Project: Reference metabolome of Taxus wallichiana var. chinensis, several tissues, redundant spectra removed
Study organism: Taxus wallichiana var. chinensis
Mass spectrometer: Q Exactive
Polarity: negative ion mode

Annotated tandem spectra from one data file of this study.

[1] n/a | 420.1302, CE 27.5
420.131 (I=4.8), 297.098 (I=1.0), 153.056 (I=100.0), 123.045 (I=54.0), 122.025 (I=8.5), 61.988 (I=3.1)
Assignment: Ion formula probably C20H22NO9-. Estimated probability 0.89.

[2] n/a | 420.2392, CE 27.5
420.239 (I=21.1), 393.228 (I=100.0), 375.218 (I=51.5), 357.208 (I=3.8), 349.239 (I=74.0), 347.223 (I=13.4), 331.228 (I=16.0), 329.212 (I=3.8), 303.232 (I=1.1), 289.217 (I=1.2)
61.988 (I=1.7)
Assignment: Ion C23H34NO6-, likely [M-H]- of C23H35NO6; structure open. Likely class: Steroids and steroid derivatives. Estimated probability 0.87.

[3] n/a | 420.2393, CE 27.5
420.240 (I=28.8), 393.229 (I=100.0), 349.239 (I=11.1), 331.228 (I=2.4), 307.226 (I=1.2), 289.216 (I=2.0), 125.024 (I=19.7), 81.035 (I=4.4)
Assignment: Ion formula probably C23H34NO6-. Estimated probability 0.79.
Possible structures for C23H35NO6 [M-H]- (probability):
- Aranorosinol A, CCCCCCC(C)C=C(C)C=CC(=O)NC1CC2(OC1O)C1OC1C(O)C1OC12 0.26
- CCCCCCC(C)CC(C)C=CC(=O)NC1CC2(OC1O)C1OC1C(=O)C1OC12 0.12
- not listed 0.62

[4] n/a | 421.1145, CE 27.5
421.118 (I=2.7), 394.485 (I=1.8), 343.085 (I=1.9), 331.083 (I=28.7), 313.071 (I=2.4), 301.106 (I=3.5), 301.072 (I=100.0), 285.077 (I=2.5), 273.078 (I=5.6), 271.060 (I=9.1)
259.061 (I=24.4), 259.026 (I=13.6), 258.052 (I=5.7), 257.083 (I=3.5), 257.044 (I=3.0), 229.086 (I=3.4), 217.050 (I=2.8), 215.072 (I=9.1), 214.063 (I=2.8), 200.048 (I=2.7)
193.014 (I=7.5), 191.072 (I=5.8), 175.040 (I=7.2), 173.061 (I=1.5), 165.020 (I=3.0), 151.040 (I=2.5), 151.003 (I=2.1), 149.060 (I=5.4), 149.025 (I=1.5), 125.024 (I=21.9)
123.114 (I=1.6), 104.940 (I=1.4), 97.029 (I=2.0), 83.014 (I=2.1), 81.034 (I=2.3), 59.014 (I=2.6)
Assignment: Ion C20H21O10-, likely [M-H]- of C20H22O10; structure open. Estimated probability 0.99.
Possible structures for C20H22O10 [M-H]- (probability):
- COc1ccc(C(=O)c2c(O)cc(O)c(C3OC(CO)C(O)C(O)C3O)c2O)cc1 (in silico) 0.08
- COc1cccc(C(=O)c2c(O)cc(O)c(C3OC(CO)C(O)C(O)C3O)c2O)c1 (in silico) 0.03
- not listed 0.89

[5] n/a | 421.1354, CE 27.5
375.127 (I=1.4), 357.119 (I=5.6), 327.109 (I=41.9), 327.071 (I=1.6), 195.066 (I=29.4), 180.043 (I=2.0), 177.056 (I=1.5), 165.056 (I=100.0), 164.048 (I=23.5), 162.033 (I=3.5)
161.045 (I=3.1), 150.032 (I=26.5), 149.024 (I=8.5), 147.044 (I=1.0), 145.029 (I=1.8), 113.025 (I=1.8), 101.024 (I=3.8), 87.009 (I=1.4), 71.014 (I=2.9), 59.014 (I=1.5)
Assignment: Ion C17H25O12-, likely [M+HCOO]- of C16H24O10; structure open. Likely class: Organooxygen compounds. Estimated probability 0.93.
Possible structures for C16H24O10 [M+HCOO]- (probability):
- COc1cc(C(O)C(O)CO)ccc1OC1OC(CO)C(O)C(O)C1O 0.49
- Guaiacylglycerol 2-glucoside, COc1cc(C(O)C(CO)OC2OC(CO)C(O)C(O)C2O)ccc1O 0.22
- not listed 0.29

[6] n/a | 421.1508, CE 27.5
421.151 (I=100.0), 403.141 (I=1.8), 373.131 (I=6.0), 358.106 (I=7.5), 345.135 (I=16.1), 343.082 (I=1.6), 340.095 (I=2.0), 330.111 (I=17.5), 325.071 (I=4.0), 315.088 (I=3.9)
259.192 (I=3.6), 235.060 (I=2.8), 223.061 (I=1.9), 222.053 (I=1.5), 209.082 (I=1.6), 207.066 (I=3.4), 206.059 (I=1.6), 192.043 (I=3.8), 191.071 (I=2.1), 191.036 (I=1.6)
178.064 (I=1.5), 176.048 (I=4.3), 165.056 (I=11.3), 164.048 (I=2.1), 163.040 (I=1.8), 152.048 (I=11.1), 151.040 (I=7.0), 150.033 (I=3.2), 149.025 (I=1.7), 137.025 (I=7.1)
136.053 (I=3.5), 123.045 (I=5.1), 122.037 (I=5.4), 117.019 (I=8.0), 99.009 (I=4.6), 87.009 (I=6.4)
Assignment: Ion C21H25O9-, likely [M-H]- of C21H26O9; structure open. Estimated probability 0.98.

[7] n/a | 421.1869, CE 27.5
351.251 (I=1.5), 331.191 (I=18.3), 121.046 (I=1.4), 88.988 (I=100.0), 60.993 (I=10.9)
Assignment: Ion C22H29O8-, likely [M-H]- of C22H30O8; structure open. Likely class: Prenol lipids. Estimated probability 0.91.

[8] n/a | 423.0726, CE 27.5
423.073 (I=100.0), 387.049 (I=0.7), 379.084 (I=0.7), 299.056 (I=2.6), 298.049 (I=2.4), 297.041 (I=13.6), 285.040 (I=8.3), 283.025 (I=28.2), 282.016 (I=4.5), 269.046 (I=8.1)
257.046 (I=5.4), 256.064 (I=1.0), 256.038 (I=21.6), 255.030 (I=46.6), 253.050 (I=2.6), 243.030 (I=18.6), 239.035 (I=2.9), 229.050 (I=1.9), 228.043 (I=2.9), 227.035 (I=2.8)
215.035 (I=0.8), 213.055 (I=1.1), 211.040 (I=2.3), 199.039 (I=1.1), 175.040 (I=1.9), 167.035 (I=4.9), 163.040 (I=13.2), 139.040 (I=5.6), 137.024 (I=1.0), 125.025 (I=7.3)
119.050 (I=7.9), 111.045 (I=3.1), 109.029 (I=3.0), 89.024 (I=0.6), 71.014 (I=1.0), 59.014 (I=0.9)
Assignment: Ion C22H15O9-, likely [M-H]- of C22H16O9; structure open. Likely class: Flavonoids. Estimated probability 1.00.
